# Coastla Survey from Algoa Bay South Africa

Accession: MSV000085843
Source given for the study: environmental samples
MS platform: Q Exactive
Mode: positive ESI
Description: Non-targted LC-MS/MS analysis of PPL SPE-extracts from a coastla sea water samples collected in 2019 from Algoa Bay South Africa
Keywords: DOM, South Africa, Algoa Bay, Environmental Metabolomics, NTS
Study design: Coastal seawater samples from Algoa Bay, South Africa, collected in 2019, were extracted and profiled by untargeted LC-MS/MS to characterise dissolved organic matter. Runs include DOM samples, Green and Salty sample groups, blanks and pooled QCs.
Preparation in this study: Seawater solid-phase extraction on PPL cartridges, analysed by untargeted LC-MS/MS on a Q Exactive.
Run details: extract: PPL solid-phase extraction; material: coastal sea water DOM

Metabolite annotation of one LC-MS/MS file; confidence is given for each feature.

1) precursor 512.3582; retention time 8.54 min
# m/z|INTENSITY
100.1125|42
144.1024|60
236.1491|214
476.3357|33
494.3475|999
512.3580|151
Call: Likely formula C28H49NO7 ([M+H]+, ion C28H50NO7+).
Peak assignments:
  512.3580 precursor
  494.3475 C28H48NO6+ (H2O lost)
  236.1491 C10H22NO5+
  144.1024 C7H14NO2+
  100.1125 C6H14N+

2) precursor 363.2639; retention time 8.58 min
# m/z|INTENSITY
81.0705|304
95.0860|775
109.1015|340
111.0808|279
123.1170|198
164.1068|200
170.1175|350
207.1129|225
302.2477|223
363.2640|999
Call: Ion formula C21H35N2O3+; adduct and structure open.
Peak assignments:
  363.2640 precursor
  302.2477 C20H32NO+ (CH3NO2 lost)
  207.1129 C11H15N2O2+
  170.1175 C9H16NO2+
  164.1068 C10H14NO+
  123.1170 C9H15+
  111.0808 C7H11O+
  109.1015 C8H13+
  95.0860 C7H11+
  81.0705 C6H9+

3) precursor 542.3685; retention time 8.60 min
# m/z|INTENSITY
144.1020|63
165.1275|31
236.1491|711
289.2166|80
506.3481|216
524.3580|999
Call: Ion formula probably C29H52NO8+.
Peak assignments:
  524.3580 C29H50NO7+ (H2O lost)
  506.3481 C29H48NO6+ (2 H2O lost)
  289.2166 C19H29O2+
  236.1491 C10H22NO5+
  144.1020 C7H14NO2+

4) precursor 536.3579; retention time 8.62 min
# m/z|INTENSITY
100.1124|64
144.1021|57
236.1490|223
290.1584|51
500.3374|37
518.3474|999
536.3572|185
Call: Ion formula probably C30H50NO7+.
Peak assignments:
  536.3572 precursor
  518.3474 C30H48NO6+ (H2O lost)
  236.1490 C10H22NO5+
  144.1021 C7H14NO2+
  100.1124 C6H14N+

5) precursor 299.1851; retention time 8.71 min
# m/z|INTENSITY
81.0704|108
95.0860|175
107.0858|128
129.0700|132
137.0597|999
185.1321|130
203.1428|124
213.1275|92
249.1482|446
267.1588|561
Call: Likely formula C16H26O5 ([M+H]+, ion C16H27O5+).
Peak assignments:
  267.1588 C15H23O4+ (CH4O lost)
  249.1482 C15H21O3+ (CH6O2 lost)
  213.1275 C15H17O+ (CH10O4 lost)
  203.1428 C14H19O+ (C2H8O4 lost)
  185.1321 C14H17+
  137.0597 C8H9O2+
  129.0700 C10H9+
  107.0858 C8H11+
  95.0860 C7H11+
  81.0704 C6H9+
Ranked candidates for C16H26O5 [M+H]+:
  9-(2-methoxy-3,4-dimethyl-5-oxofuran-2-yl)nonanoic acid, COC1(CCCCCCCCC(=O)O)OC(=O)C(C)=C1C (in silico) 13%
  not listed 87%

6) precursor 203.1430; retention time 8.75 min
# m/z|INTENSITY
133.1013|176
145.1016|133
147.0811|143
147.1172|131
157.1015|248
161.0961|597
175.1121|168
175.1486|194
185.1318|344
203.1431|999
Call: Ion formula C14H19O+; adduct and structure open.
Peak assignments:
  203.1431 precursor
  185.1318 C14H17+ (H2O lost)
  175.1486 C13H19+ (CO lost)
  175.1121 C12H15O+ (C2H4 lost)
  161.0961 C11H13O+ (C3H6 lost)
  157.1015 C12H13+ (C2H6O lost)
  147.1172 C11H15+ (C3H4O lost)
  147.0811 C10H11O+ (C4H8 lost)
  145.1016 C11H13+ (C3H6O lost)
  133.1013 C10H13+ (C4H6O lost)

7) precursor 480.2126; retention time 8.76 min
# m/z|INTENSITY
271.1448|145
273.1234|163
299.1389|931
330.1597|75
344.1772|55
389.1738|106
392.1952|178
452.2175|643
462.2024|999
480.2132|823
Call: Likely formula C26H29N3O6 ([M+H]+, ion C26H30N3O6+). Class: Tetrapyrroles and derivatives.
Peak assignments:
  480.2132 precursor
  462.2024 C26H28N3O5+ (H2O lost)
  452.2175 C25H30N3O5+ (CO lost)
  389.1738 C23H23N3O3+•
  330.1597 C21H20N3O+
  299.1389 C17H19N2O3+
  273.1234 C15H17N2O3+
  271.1448 C16H19N2O2+
Ranked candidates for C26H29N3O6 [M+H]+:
  C=CC1=C(C)C(=Cc2[nH]c(Cc3[nH]c(C=O)c(C)c3CCC(=O)O)c(CCC(=O)O)c2C)NC1=O 12%
  C=CC1=C(C)C(=O)NC1=Cc1[nH]c(Cc2[nH]c(C=O)c(C)c2CCC(=O)O)c(CCC(=O)O)c1C 6%
  not listed 82%

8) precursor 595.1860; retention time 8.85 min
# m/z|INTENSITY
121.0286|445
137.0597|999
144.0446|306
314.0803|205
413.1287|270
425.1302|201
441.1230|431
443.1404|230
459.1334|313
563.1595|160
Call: Likely formula C37H26N2O6 ([M+H]+, ion C37H27N2O6+). Class: Indoles and derivatives.
Peak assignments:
  563.1595 C36H23N2O5+ (CH4O lost)
  459.1334 C29H19N2O4+
  443.1404 C29H19N2O3+
  441.1230 C29H17N2O3+
  425.1302 C29H17N2O2+
  413.1287 C28H17N2O2+
  144.0446 C9H6NO+
  137.0597 C8H9O2+
  121.0286 C7H5O2+

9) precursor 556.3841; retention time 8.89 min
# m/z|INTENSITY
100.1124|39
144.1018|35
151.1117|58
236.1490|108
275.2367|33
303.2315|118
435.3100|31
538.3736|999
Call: Ion formula probably C30H54NO8+.
Peak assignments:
  538.3736 C30H52NO7+ (H2O lost)
  303.2315 C20H31O2+
  236.1490 C10H22NO5+
  151.1117 C10H15O+

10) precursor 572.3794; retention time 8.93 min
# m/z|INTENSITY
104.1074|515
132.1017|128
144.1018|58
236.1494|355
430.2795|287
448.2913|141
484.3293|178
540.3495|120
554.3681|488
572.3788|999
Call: Level 4: C30H53NO9 | [M+H]+.
Peak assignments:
  572.3788 precursor
  554.3681 C30H52NO8+ (H2O lost)
  448.2913 C22H42NO8+
  430.2795 C22H40NO7+
  236.1494 C10H22NO5+
  144.1018 C7H14NO2+
  132.1017 C6H14NO2+
  104.1074 C5H14NO+

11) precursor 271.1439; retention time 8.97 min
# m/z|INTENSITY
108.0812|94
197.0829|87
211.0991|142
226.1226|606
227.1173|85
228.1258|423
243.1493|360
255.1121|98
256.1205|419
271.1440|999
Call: Likely formula C16H18N2O2 ([M+H]+, ion C16H19N2O2+).
Peak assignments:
  271.1440 precursor
  256.1205 C15H16N2O2+•
  255.1121 C15H15N2O2+ (CH4 lost)
  243.1493 C15H19N2O+ (CO lost)
  228.1258 C14H16N2O+•
  227.1173 C14H15N2O+ (C2H4O lost)
  226.1226 C15H16NO+ (CH3NO lost)
  211.0991 C14H13NO+•
  197.0829 C13H11NO+•
  108.0812 C7H10N+

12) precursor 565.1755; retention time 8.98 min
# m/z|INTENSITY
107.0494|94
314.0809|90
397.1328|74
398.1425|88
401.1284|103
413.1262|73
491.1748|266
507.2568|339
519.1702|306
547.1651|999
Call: Likely formula C36H24N2O5 ([M+H]+, ion C36H25N2O5+).
Peak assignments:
  547.1651 C36H23N2O4+ (H2O lost)
  519.1702 C35H23N2O3+ (CH2O2 lost)
  491.1748 C34H23N2O2+ (C2H2O3 lost)
  401.1284 C27H17N2O2+
  397.1328 C28H17N2O+
  314.0809 C20H12NO3+
  107.0494 C7H7O+
Ranked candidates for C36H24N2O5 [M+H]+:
  O=C1C(=Cc2ccc(O)cc2)c2[nH]c3ccccc3c2C1=C1C(=O)C(O)(Cc2ccc(O)cc2)c2[nH]c3ccccc3c21 24%
  O=C1C(=Cc2ccc(O)cc2)c2[nH]c3ccccc3c2C1=C1C(=O)C(O)(C(O)c2ccccc2)c2[nH]c3ccccc3c21 (in silico) 6%
  not listed 70%

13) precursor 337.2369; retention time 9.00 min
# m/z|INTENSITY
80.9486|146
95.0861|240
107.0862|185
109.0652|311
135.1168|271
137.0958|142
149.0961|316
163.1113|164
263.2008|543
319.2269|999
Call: Ion formula C20H33O4+; adduct and structure open.
Peak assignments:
  319.2269 C20H31O3+ (H2O lost)
  263.2008 C17H27O2+ (C3H6O2 lost)
  163.1113 C11H15O+
  149.0961 C10H13O+
  137.0958 C9H13O+
  135.1168 C10H15+
  109.0652 C7H9O+
  107.0862 C8H11+
  95.0861 C7H11+

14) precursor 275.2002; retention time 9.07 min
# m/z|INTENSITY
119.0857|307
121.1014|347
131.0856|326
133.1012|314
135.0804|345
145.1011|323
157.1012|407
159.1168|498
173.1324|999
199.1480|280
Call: Ion formula C18H27O2+; adduct and structure open. Class: Prenol lipids.
Peak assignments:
  199.1480 C15H19+ (C3H8O2 lost)
  173.1324 C13H17+
  159.1168 C12H15+
  157.1012 C12H13+
  145.1011 C11H13+
  135.0804 C9H11O+
  133.1012 C10H13+
  131.0856 C10H11+
  121.1014 C9H13+
  119.0857 C9H11+

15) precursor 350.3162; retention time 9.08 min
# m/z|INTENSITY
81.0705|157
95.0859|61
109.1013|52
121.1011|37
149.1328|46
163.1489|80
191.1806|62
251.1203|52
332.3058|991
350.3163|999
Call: Likely formula C21H39N3O ([M+H]+, ion C21H40N3O+). Class: Prenol lipids.
Peak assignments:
  350.3163 precursor
  332.3058 C21H38N3+ (H2O lost)
  191.1806 C14H23+
  163.1489 C12H19+
  149.1328 C11H17+
  109.1013 C8H13+
  95.0859 C7H11+
  81.0705 C6H9+

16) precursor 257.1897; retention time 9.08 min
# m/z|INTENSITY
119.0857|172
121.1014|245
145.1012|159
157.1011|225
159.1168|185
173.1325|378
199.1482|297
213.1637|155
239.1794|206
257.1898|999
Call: Ion formula C18H25O+; adduct and structure open. Class: Prenol lipids.
Peak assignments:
  257.1898 precursor
  239.1794 C18H23+ (H2O lost)
  213.1637 C16H21+ (C2H4O lost)
  199.1482 C15H19+ (C3H6O lost)
  173.1325 C13H17+ (C5H8O lost)
  159.1168 C12H15+ (C6H10O lost)
  157.1011 C12H13+
  145.1012 C11H13+
  121.1014 C9H13+
  119.0857 C9H11+

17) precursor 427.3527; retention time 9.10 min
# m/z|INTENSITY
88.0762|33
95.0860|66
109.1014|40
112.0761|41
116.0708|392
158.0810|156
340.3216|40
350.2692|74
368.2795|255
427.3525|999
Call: Ion formula C24H47N2O4+; adduct and structure open.
Peak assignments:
  427.3525 precursor
  368.2795 C21H38NO4+ (C3H9N lost)
  350.2692 C21H36NO3+ (C3H11NO lost)
  340.3216 C21H42NO2+ (C3H5NO2 lost)
  158.0810 C7H12NO3+
  116.0708 C5H10NO2+
  112.0761 C6H10NO+
  109.1014 C8H13+
  95.0860 C7H11+
  88.0762 C4H10NO+

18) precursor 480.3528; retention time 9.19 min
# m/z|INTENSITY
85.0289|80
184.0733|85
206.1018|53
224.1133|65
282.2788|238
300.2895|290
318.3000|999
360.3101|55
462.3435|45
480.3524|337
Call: Ion formula C24H50NO8+; adduct and structure open.
Peak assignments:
  480.3524 precursor
  462.3435 C24H48NO7+ (H2O lost)
  360.3101 C20H42NO4+
  318.3000 C18H40NO3+
  300.2895 C18H38NO2+
  282.2788 C18H36NO+
  224.1133 C8H18NO6+
  206.1018 C8H16NO5+
  85.0289 C4H5O2+

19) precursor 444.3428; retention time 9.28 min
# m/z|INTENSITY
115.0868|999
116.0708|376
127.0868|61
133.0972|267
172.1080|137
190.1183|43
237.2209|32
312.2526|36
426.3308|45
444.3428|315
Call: Likely formula C23H45N3O5 ([M+H]+, ion C23H46N3O5+). Class: Carboxylic acids and derivatives.
Peak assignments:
  444.3428 precursor
  190.1183 C7H16N3O3+
  172.1080 C7H14N3O2+
  133.0972 C5H13N2O2+
  127.0868 C6H11N2O+
  116.0708 C5H10NO2+
  115.0868 C5H11N2O+
Ranked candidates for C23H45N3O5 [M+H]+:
  CCCCCCCCCCCCCC(O)CC(=O)NCC(=O)NC(CCCN)C(=O)O (in silico) 21%
  not listed 79%

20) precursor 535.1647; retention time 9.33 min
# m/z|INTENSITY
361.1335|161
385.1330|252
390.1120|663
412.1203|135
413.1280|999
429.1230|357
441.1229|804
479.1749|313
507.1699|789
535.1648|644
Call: Likely formula C35H22N2O4 ([M+H]+, ion C35H23N2O4+).
Peak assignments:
  535.1648 precursor
  507.1699 C34H23N2O3+ (CO lost)
  479.1749 C33H23N2O2+ (C2O2 lost)
  441.1229 C29H17N2O3+ (C6H6O lost)
  429.1230 C28H17N2O3+
  413.1280 C28H17N2O2+
  412.1203 C28H16N2O2+•
  390.1120 C26H16NO3+
  385.1330 C27H17N2O+
  361.1335 C25H17N2O+
Ranked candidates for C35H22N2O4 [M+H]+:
  O=C1C(=Cc2ccc(O)cc2)c2[nH]c3ccccc3c2C1=C1C(=O)C(c2ccc(O)cc2)c2[nH]c3ccccc3c21 (in silico) 14%
  not listed 86%

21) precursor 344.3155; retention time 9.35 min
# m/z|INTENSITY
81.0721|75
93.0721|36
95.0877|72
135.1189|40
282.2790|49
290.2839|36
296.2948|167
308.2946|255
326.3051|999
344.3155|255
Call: Likely formula C20H41NO3 ([M+H]+, ion C20H42NO3+).
Peak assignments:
  344.3155 precursor
  326.3051 C20H40NO2+ (H2O lost)
  308.2946 C20H38NO+ (2 H2O lost)
  296.2948 C19H38NO+ (CH4O2 lost)
  282.2790 C18H36NO+ (C2H6O2 lost)

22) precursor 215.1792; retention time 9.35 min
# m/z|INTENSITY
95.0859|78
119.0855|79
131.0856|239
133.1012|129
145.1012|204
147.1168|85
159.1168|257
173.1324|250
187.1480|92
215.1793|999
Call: Ion formula C16H23+; adduct and structure open.
Peak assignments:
  215.1793 precursor
  187.1480 C14H19+ (C2H4 lost)
  173.1324 C13H17+ (C3H6 lost)
  159.1168 C12H15+ (C4H8 lost)
  147.1168 C11H15+ (C5H8 lost)
  145.1012 C11H13+ (C5H10 lost)
  133.1012 C10H13+ (C6H10 lost)
  131.0856 C10H11+ (C6H12 lost)
  119.0855 C9H11+ (C7H12 lost)
  95.0859 C7H11+

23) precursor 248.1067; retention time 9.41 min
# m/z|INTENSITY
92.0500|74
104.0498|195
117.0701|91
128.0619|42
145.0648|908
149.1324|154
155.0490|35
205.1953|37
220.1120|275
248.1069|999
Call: Likely formula C17H13NO ([M+H]+, ion C17H14NO+).
Peak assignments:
  248.1069 precursor
  220.1120 C16H14N+ (CO lost)
  145.0648 C10H9O+
  117.0701 C9H9+
  104.0498 C7H6N+
  92.0500 C6H6N+
Ranked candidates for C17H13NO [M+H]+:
  1-(anilinomethylidene)-2-naphthalenone, O=C1C=Cc2ccccc2C1=CNc1ccccc1 51%
  not listed 49%

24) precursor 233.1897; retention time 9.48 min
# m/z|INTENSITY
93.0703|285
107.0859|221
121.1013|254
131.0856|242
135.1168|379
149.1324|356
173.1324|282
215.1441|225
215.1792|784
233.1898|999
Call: Ion formula C16H25O+; adduct and structure open.
Peak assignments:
  233.1898 precursor
  215.1792 C16H23+ (H2O lost)
  173.1324 C13H17+ (C3H8O lost)
  149.1324 C11H17+ (C5H8O lost)
  135.1168 C10H15+ (C6H10O lost)
  131.0856 C10H11+
  121.1013 C9H13+
  107.0859 C8H11+
  93.0703 C7H9+

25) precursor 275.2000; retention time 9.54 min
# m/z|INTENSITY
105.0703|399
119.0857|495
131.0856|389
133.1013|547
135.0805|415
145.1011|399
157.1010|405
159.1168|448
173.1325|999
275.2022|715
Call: Ion formula C18H27O2+; adduct and structure open. Class: Prenol lipids.
Peak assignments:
  275.2022 precursor
  173.1325 C13H17+
  159.1168 C12H15+
  157.1010 C12H13+
  145.1011 C11H13+
  135.0805 C9H11O+
  133.1013 C10H13+
  131.0856 C10H11+
  119.0857 C9H11+
  105.0703 C8H9+

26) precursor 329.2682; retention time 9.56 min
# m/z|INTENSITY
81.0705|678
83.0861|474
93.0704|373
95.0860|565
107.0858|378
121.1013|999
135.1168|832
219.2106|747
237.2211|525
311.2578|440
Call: Ion formula C19H37O4+; adduct and structure open. Class: Glycerolipids.
Peak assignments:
  311.2578 C19H35O3+ (H2O lost)
  237.2211 C16H29O+ (C3H8O3 lost)
  219.2106 C16H27+
  135.1168 C10H15+
  121.1013 C9H13+
  107.0858 C8H11+
  95.0860 C7H11+
  93.0704 C7H9+
  83.0861 C6H11+
  81.0705 C6H9+

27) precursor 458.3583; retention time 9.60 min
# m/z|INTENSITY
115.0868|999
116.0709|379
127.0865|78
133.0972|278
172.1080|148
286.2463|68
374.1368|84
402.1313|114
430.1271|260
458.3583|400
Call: Likely formula C24H47N3O5 ([M+H]+, ion C24H48N3O5+). Class: Carboxylic acids and derivatives.
Peak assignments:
  458.3583 precursor
  172.1080 C7H14N3O2+
  133.0972 C5H13N2O2+
  127.0865 C6H11N2O+
  116.0709 C5H10NO2+
  115.0868 C5H11N2O+
Ranked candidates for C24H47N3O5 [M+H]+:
  CCCCCCCCCCCCCCC(O)CC(=O)NCC(=O)NC(CCCN)C(=O)O (in silico) 22%
  not listed 78%

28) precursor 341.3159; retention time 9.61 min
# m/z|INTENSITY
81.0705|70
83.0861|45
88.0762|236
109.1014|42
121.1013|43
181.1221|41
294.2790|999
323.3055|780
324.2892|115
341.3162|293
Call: Likely formula C20H40N2O2 ([M+H]+, ion C20H41N2O2+).
Peak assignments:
  341.3162 precursor
  324.2892 C20H38NO2+ (NH3 lost)
  323.3055 C20H39N2O+ (H2O lost)
  294.2790 C19H36NO+ (CH5NO lost)
  181.1221 C11H17O2+
  121.1013 C9H13+
  109.1014 C8H13+
  88.0762 C4H10NO+
  83.0861 C6H11+
  81.0705 C6H9+

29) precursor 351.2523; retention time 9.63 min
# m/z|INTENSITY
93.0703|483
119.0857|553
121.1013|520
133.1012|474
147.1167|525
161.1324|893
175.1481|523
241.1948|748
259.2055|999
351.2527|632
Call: Ion formula C21H35O4+; adduct and structure open.
Peak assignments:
  351.2527 precursor
  259.2055 C18H27O+ (C3H8O3 lost)
  241.1948 C18H25+
  175.1481 C13H19+
  161.1324 C12H17+
  147.1167 C11H15+
  133.1012 C10H13+
  121.1013 C9H13+
  119.0857 C9H11+
  93.0703 C7H9+

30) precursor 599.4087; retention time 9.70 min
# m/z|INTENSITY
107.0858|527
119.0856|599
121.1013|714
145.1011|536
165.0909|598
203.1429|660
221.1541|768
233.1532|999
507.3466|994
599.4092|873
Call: Ion formula C40H55O4+; adduct and structure open. Class: Prenol lipids.
Peak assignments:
  599.4092 precursor
  507.3466 C33H47O4+ (C7H8 lost)
  233.1532 C15H21O2+
  221.1541 C14H21O2+
  203.1429 C14H19O+
  165.0909 C10H13O2+
  145.1011 C11H13+
  121.1013 C9H13+
  119.0856 C9H11+
  107.0858 C8H11+
